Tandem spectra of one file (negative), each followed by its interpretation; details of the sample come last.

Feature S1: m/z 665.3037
strong (>30%): 59.014 [C2H3O2-] 71.014 [C3H3O2-] 89.024 [C3H5O3-] 101.025 [C4H5O3-] 113.024 [C5H5O3-] 175.040 [C10H7O3-] 561.292 [C27H45O12-] 579.303 [C27H47O13- loss of C3H2O3] 621.314 [C29H49O14- loss of CO2]
medium (5-30%): 439.160
What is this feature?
Likely formula C30H50O16 ([M-H]-, ion C30H49O16-). Confidence 0.90. CE 27.5.

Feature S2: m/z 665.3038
strong (>30%): 59.014 [C2H3O2-] 71.014 [C3H3O2-] 89.024 [C3H5O3-] 101.024 [C4H5O3-] 113.024 [C5H5O3-] 561.292 [C27H45O12-] 579.304 [C27H47O13- loss of C3H2O3] 621.314 [C29H49O14- loss of CO2]
medium (5-30%): 165.056 [C9H9O3-] 469.171
What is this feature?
Likely formula C30H50O16 ([M-H]-, ion C30H49O16-). Confidence 0.90. CE 27.5.

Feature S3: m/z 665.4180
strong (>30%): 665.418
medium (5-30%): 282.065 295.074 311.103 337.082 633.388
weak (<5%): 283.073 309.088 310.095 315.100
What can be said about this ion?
Unassigned. CE 27.5.

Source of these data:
Organism listed for the study: Coptis chinensis
Mass spectrometer: Q Exactive
Title: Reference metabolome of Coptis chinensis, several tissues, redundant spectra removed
